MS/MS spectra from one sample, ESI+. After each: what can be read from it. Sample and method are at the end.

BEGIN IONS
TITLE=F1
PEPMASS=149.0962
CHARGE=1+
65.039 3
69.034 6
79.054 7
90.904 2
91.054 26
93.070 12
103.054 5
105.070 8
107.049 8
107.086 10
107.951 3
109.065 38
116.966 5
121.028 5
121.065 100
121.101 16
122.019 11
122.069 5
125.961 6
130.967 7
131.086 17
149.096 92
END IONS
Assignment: The ion is C10H13O+. (p = 1.00). RT = 2.5 min.
Peak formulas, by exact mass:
149.096 C10H13O+ (precursor)
131.086 C10H11+ (loss of H2O)
121.101 C9H13+ (loss of CO)
121.065 C8H9O+ (loss of C2H4)
109.065 C7H9O+ (loss of C3H4)
107.086 C8H11+ (loss of C2H2O)
107.049 C7H7O+ (loss of C3H6)
105.070 C8H9+ (loss of C2H4O)
103.054 C8H7+ (loss of C2H6O)
93.070 C7H9+ (loss of C3H4O)
91.054 C7H7+ (loss of C3H6O)
79.054 C6H7+ (loss of C4H6O)
69.034 C4H5O+ (loss of C6H8)

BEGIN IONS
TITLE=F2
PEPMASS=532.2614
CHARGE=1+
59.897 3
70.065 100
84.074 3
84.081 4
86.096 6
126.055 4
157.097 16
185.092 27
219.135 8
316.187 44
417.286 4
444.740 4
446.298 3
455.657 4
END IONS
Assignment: C22H38N5O10+; most likely C22H37N5O10 as [M+H]+. No structure assigned. Class: Polypeptides. (p = 0.99). RT = 2.2 min.
Peak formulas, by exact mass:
316.187 C14H26N3O5+
219.135 C9H19N2O4+
185.092 C8H13N2O3+
157.097 C7H13N2O2+
126.055 C6H8NO2+
86.096 C5H12N+
70.065 C4H8N+

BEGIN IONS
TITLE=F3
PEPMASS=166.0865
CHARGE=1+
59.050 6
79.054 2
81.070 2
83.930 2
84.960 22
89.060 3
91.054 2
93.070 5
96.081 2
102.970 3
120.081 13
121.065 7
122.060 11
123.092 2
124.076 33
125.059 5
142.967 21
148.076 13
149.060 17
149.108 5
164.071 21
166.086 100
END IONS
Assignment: The ion is C9H12NO2+. (p = 0.99). RT = 2.0 min.
Peak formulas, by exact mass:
166.086 C9H12NO2+ (precursor)
149.060 C9H9O2+ (loss of NH3)
148.076 C9H10NO+ (loss of H2O)
125.059 C7H9O2+ (loss of C2H3N)
124.076 C7H10NO+ (loss of C2H2O)
122.060 C7H8NO+ (loss of C2H4O)
121.065 C8H9O+ (loss of CH3NO)
120.081 C8H10N+ (loss of CH2O2)
96.081 C6H10N+ (loss of C3H2O2)
93.070 C7H9+ (loss of C2H3NO2)
91.054 C7H7+ (loss of C2H5NO2)
81.070 C6H9+ (loss of C3H3NO2)
79.054 C6H7+ (loss of C3H5NO2)
59.050 C3H7O+

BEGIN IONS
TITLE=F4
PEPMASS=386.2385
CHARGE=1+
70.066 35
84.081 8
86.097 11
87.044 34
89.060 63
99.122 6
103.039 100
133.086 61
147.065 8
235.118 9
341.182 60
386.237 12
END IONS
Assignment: The ion is C16H36NO9+. (p = 0.94). RT = 2.3 min.
Peak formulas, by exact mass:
386.237 C16H36NO9+ (precursor)
341.182 C14H29O9+ (loss of C2H7N)
147.065 C6H11O4+
133.086 C6H13O3+
103.039 C4H7O3+
89.060 C4H9O2+
87.044 C4H7O2+

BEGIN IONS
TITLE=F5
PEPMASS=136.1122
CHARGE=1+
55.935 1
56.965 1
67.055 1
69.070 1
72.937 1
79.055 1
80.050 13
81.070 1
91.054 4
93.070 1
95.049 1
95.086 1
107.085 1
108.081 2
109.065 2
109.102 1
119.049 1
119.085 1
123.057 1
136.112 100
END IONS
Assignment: The ion is C9H14N+. (p = 0.99). RT = 2.0 min.
Peak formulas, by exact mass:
136.112 C9H14N+ (precursor)
119.085 C9H11+ (loss of NH3)
109.102 C8H13+ (loss of HCN)
108.081 C7H10N+ (loss of C2H4)
107.085 C8H11+ (loss of CH3N)
95.086 C7H11+ (loss of C2H3N)
93.070 C7H9+ (loss of C2H5N)
91.054 C7H7+ (loss of C2H7N)
81.070 C6H9+ (loss of C3H5N)
80.050 C5H6N+ (loss of C4H8)
79.055 C6H7+ (loss of C3H7N)
69.070 C5H9+ (loss of C4H5N)
67.055 C5H7+ (loss of C4H7N)

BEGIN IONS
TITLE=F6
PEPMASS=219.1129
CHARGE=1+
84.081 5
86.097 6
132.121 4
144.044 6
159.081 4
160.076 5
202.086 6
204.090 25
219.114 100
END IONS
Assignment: The ion is C12H15N2O2+. (p = 0.99). RT = 2.4 min.
Peak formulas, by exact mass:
219.114 C12H15N2O2+ (precursor)
204.090 C11H12N2O2+•
202.086 C12H12NO2+ (loss of NH3)
160.076 C10H10NO+ (loss of C2H5NO)
159.081 C11H11O+ (loss of CH4N2O)
144.044 C9H6NO+ (loss of C3H9NO)
84.081 C5H10N+

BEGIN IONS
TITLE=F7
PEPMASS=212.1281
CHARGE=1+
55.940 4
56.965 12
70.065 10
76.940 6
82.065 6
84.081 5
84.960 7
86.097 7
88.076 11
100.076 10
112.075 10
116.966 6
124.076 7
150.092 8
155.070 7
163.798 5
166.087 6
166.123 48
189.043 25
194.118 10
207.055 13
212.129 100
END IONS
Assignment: The ion is C11H18NO3+. (p = 0.99). RT = 2.0 min.
Peak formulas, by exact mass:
212.129 C11H18NO3+ (precursor)
194.118 C11H16NO2+ (loss of H2O)
166.123 C10H16NO+ (loss of CH2O2)
166.087 C9H12NO2+ (loss of C2H6O)
155.070 C8H11O3+ (loss of C3H7N)
150.092 C9H12NO+ (loss of C2H6O2)
124.076 C7H10NO+ (loss of C4H8O2)
112.075 C6H10NO+
100.076 C5H10NO+
88.076 C4H10NO+
86.097 C5H12N+
84.081 C5H10N+
82.065 C5H8N+
70.065 C4H8N+

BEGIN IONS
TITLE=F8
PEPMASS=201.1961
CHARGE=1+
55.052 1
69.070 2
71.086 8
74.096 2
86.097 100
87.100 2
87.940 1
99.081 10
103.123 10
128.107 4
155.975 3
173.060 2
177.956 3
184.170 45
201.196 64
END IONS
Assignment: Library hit: C(CCCCN)NC(=O)CCCCC; C11H24N2O; [M+H]+. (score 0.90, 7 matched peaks). RT = 2.3 min.
Peak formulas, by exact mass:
201.196 C11H25N2O+ (precursor)
184.170 C11H22NO+ (loss of NH3)
128.107 C7H14NO+ (*CNC(=O)CCCCC)
103.123 C5H15N2+ (*NCCCCCN)
99.081 C6H11O+ (*C(=O)CCCCC)
86.097 C5H12N+ (*CCCCCN)
71.086 C5H11+ (*CCCCC)
69.070 C5H9+

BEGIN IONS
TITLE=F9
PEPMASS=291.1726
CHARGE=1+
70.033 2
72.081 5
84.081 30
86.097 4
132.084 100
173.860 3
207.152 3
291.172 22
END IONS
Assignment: C13H27N2O3S+; most likely C13H26N2O3S as [M+H]+. No structure assigned. Class: Carboxylic acids and derivatives. (p = 0.99). RT = 2.2 min.
Peak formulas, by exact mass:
291.172 C13H27N2O3S+ (precursor)
132.084 C6H14NS+
84.081 C5H10N+
72.081 C4H10N+

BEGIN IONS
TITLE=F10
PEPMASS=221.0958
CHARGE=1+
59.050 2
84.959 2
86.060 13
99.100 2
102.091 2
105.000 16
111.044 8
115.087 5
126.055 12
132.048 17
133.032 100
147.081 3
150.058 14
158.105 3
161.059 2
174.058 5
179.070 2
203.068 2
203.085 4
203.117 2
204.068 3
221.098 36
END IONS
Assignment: C8H17N2O3S+; most likely C8H16N2O3S as [M+H]+. No structure assigned. Class: Carboxylic acids and derivatives. (p = 0.92). RT = 2.2 min.
Structure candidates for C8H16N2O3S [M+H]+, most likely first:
NCCC(=O)NCCSCCC(=O)O (in silico), p=16%
none of these, p=84%
Peak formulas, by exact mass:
221.098 C8H17N2O3S+ (precursor)
203.085 C8H15N2O2S+ (loss of H2O)
174.058 C7H12NO2S+ (loss of CH5NO)
150.058 C5H12NO2S+ (loss of C3H5NO)
133.032 C5H9O2S+ (loss of C3H8N2O)
132.048 C5H10NOS+ (loss of C3H7NO2)
126.055 C6H8NO2+ (loss of C2H9NOS)
115.087 C5H11N2O+
111.044 C6H7O2+
105.000 C3H5O2S+
86.060 C4H8NO+

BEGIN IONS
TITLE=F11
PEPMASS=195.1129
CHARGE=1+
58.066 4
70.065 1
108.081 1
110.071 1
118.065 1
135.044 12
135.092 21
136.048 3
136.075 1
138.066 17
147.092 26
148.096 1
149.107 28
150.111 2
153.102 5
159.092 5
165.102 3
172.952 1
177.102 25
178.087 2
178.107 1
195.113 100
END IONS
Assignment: C10H15N2O2+; most likely C10H14N2O2 as [M+H]+. No structure assigned. (p = 0.76). RT = 2.0 min.
Peak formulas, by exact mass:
195.113 C10H15N2O2+ (precursor)
178.087 C10H12NO2+ (loss of NH3)
177.102 C10H13N2O+ (loss of H2O)
165.102 C9H13N2O+ (loss of CH2O)
159.092 C10H11N2+ (loss of 2 H2O)
153.102 C8H13N2O+ (loss of C2H2O)
149.107 C9H13N2+ (loss of CH2O2)
147.092 C9H11N2+ (loss of CH4O2)
135.092 C8H11N2+ (loss of C2H4O2)
135.044 C8H7O2+ (loss of C2H8N2)
58.066 C3H8N+

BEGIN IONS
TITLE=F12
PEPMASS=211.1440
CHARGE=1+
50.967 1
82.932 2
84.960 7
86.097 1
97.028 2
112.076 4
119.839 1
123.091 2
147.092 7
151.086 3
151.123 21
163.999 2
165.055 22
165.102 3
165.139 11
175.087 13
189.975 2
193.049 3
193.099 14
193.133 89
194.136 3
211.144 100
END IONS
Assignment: The ion is C11H19N2O2+. (p = 1.00). RT = 1.4 min.
Peak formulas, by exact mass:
211.144 C11H19N2O2+ (precursor)
193.133 C11H17N2O+ (loss of H2O)
165.139 C10H17N2+ (loss of CH2O2)
151.123 C9H15N2+ (loss of C2H4O2)
147.092 C9H11N2+ (loss of C2H8O2)
112.076 C6H10NO+ (loss of C5H9NO)

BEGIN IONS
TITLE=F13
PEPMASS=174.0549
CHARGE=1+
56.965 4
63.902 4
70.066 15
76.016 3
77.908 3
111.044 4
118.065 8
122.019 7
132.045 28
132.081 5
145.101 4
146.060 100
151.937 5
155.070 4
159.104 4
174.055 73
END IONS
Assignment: The ion is C10H8NO2+. (p = 1.00). RT = 1.3 min.
Structure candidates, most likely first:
(2-oxo-2,3-dihydro-1H-indol-3-yl)acetic acid, O=C(O)CC1C(O)=Nc2ccccc21 as [M+H-H2O]+, p=26%
N-Phenylmaleimide, O=C1C=CC(=O)N1c1ccccc1 as [M+H]+, p=4%
none of these, p=70%
Peak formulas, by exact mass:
174.055 C10H8NO2+ (precursor)
146.060 C9H8NO+ (loss of CO)
132.045 C8H6NO+ (loss of C2H2O)
118.065 C8H8N+ (loss of C2O2)

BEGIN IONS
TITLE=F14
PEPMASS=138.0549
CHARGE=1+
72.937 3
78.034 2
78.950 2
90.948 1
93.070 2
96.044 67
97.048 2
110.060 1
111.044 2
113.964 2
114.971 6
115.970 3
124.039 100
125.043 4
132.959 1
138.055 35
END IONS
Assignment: The ion is C7H8NO2+. (p = 1.00). RT = 1.4 min.
Peak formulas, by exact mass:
138.055 C7H8NO2+ (precursor)
124.039 C6H6NO2+ (loss of CH2)
96.044 C5H6NO+ (loss of C2H2O)

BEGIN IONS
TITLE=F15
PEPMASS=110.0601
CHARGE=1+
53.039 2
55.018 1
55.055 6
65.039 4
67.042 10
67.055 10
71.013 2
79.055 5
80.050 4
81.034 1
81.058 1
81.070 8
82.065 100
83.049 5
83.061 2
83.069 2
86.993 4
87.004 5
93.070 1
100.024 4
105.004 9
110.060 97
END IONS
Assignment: The ion is C6H8NO+. (p = 1.00). RT = 2.2 min.
Peak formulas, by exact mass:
110.060 C6H8NO+ (precursor)
83.049 C5H7O+ (loss of HCN)
82.065 C5H8N+ (loss of CO)
80.050 C5H6N+ (loss of CH2O)
67.055 C5H7+ (loss of HNCO)
55.055 C4H7+ (loss of C2HNO)

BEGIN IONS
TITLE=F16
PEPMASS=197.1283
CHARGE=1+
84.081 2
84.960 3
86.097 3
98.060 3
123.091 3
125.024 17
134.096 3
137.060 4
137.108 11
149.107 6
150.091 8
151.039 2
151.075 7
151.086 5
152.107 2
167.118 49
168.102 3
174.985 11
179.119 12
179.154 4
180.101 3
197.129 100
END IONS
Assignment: The ion is C10H17N2O2+. (p = 0.98). RT = 1.1 min.
Peak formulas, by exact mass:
197.129 C10H17N2O2+ (precursor)
180.101 C10H14NO2+ (loss of NH3)
179.119 C10H15N2O+ (loss of H2O)
168.102 C9H14NO2+ (loss of CH3N)
167.118 C9H15N2O+ (loss of CH2O)
152.107 C9H14NO+ (loss of CH3NO)
151.086 C8H11N2O+ (loss of C2H6O)
151.075 C9H11O2+ (loss of CH6N2)
150.091 C9H12NO+ (loss of CH5NO)
149.107 C9H13N2+ (loss of CH4O2)
137.108 C8H13N2+ (loss of C2H4O2)
137.060 C8H9O2+ (loss of C2H8N2)
134.096 C9H12N+ (loss of CH5NO2)
123.091 C7H11N2+ (loss of C3H6O2)
98.060 C5H8NO+ (loss of C5H9NO)
86.097 C5H12N+
84.081 C5H10N+

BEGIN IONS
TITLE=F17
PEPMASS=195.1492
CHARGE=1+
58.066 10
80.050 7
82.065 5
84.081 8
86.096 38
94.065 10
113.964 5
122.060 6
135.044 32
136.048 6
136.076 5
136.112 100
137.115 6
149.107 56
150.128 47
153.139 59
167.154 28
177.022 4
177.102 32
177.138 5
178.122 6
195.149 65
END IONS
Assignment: Best ion formula, uncertain: C11H19N2O+. (p = 0.83). RT = 2.5 min.
Peak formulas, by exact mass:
195.149 C11H19N2O+ (precursor)
178.122 C11H16NO+ (loss of NH3)
177.138 C11H17N2+ (loss of H2O)
167.154 C10H19N2+ (loss of CO)
153.139 C9H17N2+ (loss of C2H2O)
150.128 C10H16N+ (loss of CH3NO)
149.107 C9H13N2+ (loss of C2H6O)
136.112 C9H14N+ (loss of C2H5NO)
136.076 C8H10NO+ (loss of C3H9N)
122.060 C7H8NO+ (loss of C4H11N)
94.065 C6H8N+
86.096 C5H12N+
84.081 C5H10N+
82.065 C5H8N+
80.050 C5H6N+
58.066 C3H8N+

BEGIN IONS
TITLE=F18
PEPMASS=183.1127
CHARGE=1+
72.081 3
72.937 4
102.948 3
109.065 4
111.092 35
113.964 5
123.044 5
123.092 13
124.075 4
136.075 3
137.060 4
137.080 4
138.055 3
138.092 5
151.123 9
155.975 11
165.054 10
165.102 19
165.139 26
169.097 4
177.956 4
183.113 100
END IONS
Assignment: The ion is C9H15N2O2+. (p = 0.94). RT = 1.0 min.
Peak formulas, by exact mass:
183.113 C9H15N2O2+ (precursor)
169.097 C8H13N2O2+ (loss of CH2)
165.102 C9H13N2O+ (loss of H2O)
138.092 C8H12NO+ (loss of CH3NO)
138.055 C7H8NO2+ (loss of C2H7N)
137.060 C8H9O2+ (loss of CH6N2)
136.075 C8H10NO+ (loss of CH5NO)
124.075 C7H10NO+ (loss of C2H5NO)
123.092 C7H11N2+ (loss of C2H4O2)
123.044 C7H7O2+ (loss of C2H8N2)
111.092 C6H11N2+ (loss of C3H4O2)
109.065 C7H9O+ (loss of C2H6N2O)
72.081 C4H10N+

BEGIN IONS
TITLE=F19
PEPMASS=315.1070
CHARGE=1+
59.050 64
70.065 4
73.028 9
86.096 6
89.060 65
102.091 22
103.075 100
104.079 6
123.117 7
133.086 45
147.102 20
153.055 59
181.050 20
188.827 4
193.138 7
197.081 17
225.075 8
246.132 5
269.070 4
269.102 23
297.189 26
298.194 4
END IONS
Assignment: Best ion formula, uncertain: C14H19O8+. (p = 0.51). RT = 2.4 min.
Peak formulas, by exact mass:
269.102 C13H17O6+ (loss of CH2O2)
225.075 C11H13O5+ (loss of C3H6O3)
197.081 C10H13O4+
181.050 C9H9O4+
153.055 C8H9O3+
147.102 C7H15O3+
133.086 C6H13O3+
123.117 C9H15+
103.075 C5H11O2+
89.060 C4H9O2+
73.028 C3H5O2+
59.050 C3H7O+

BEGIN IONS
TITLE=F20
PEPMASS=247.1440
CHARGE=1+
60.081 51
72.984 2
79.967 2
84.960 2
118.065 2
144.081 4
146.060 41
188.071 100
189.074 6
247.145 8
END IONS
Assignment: Neutral formula C14H18N2O2 ([M+H]+); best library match Hypaphorine, SMILES C[N+](C)(C)C(Cc1c[nH]c2ccccc12)C(=O)[O-]. Belongs to Carboxylic acids and derivatives. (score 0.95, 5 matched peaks). RT = 1.3 min.
Peak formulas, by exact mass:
247.145 C14H19N2O2+ (precursor)
188.071 C11H10NO2+ (loss of C3H9N)
146.060 C9H8NO+
144.081 C10H10N+
118.065 C8H8N+ (*c1c[nH]c2ccccc12)
60.081 C3H10N+ protonated trimethylamine

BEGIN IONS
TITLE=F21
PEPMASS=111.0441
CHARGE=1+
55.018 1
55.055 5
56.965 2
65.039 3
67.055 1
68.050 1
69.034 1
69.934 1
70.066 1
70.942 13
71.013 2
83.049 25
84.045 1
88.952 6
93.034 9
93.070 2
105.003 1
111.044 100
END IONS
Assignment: The ion is C6H7O2+. (p = 1.00). RT = 2.1 min.
Peak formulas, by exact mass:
111.044 C6H7O2+ (precursor)
93.034 C6H5O+ (loss of H2O)
83.049 C5H7O+ (loss of CO)
71.013 C3H3O2+ (loss of C3H4)
65.039 C5H5+ (loss of CH2O2)
55.055 C4H7+ (loss of C2O2)

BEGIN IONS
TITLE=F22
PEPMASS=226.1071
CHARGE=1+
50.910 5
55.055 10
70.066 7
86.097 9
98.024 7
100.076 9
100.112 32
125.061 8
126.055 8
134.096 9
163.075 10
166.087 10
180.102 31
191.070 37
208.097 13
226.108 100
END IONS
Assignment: C11H16NO4+; most likely C11H15NO4 as [M+H]+. No structure assigned. (p = 0.87). RT = 1.3 min.
Peak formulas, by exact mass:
226.108 C11H16NO4+ (precursor)
208.097 C11H14NO3+ (loss of H2O)
191.070 C11H11O3+ (loss of H2O + NH3)
180.102 C10H14NO2+ (loss of CH2O2)
166.087 C9H12NO2+ (loss of C2H4O2)
163.075 C10H11O2+ (loss of CH5NO2)
134.096 C9H12N+ (loss of C2H4O4)
126.055 C6H8NO2+
125.061 C7H9O2+
100.076 C5H10NO+
98.024 C4H4NO2+
86.097 C5H12N+
70.066 C4H8N+
55.055 C4H7+

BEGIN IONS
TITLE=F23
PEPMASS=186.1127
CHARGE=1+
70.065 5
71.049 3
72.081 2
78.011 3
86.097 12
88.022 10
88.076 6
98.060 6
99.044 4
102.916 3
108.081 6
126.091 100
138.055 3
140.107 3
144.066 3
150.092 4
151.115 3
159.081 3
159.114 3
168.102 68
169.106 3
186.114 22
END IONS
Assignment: The ion is C9H16NO3+. (p = 1.00). RT = 2.1 min.
Peak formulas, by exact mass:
186.114 C9H16NO3+ (precursor)
168.102 C9H14NO2+ (loss of H2O)
126.091 C7H12NO+ (loss of C2H4O2)
108.081 C7H10N+ (loss of C2H6O3)
99.044 C5H7O2+ (loss of C4H9NO)
98.060 C5H8NO+ (loss of C4H8O2)
88.076 C4H10NO+ (loss of C5H6O2)
86.097 C5H12N+
70.065 C4H8N+

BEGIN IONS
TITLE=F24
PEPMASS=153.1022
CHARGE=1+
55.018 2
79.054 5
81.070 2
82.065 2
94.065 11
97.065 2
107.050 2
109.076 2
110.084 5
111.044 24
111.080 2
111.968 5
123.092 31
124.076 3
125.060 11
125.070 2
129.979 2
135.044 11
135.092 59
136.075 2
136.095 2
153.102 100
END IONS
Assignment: The ion is C8H13N2O+. (p = 0.98). RT = 1.1 min.
Structure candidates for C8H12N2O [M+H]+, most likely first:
2-(3,6-dimethylpyrazin-2-yl)ethanol, Cc1cnc(C)c(CCO)n1, p=12%
Cc1cnc(CCO)c(C)n1 (in silico), p=4%
none of these, p=84%
Peak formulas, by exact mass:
153.102 C8H13N2O+ (precursor)
135.092 C8H11N2+ (loss of H2O)
124.076 C7H10NO+ (loss of CH3N)
123.092 C7H11N2+ (loss of CH2O)
111.080 C7H11O+ (loss of CH2N2)
94.065 C6H8N+ (loss of C2H5NO)
79.054 C6H7+ (loss of C2H6N2O)

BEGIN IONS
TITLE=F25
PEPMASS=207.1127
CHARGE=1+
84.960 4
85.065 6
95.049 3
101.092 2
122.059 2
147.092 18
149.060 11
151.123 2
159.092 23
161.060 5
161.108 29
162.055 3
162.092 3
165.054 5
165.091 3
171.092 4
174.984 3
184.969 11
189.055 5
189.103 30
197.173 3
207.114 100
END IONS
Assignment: The ion is C11H15N2O2+. (p = 0.98). RT = 2.3 min.
Peak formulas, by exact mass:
207.114 C11H15N2O2+ (precursor)
189.103 C11H13N2O+ (loss of H2O)
171.092 C11H11N2+ (loss of 2 H2O)
165.091 C10H13O2+ (loss of CH2N2)
162.092 C10H12NO+ (loss of CH3NO)
162.055 C9H8NO2+ (loss of C2H7N)
161.108 C10H13N2+ (loss of CH2O2)
161.060 C10H9O2+ (loss of CH6N2)
159.092 C10H11N2+ (loss of CH4O2)
151.123 C9H15N2+ (loss of C2O2)
149.060 C9H9O2+ (loss of C2H6N2)
147.092 C9H11N2+ (loss of C2H4O2)
122.059 C7H8NO+ (loss of C4H7NO)
95.049 C6H7O+
85.065 C5H9O+

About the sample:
Organism or sample type: Homo sapiens
Acquired on: Q Exactive
Material: saliva
Time: waking
Extract: 80% methanol
Data set: SEED - Saliva Dataset
Keywords: saliva, human, SEED
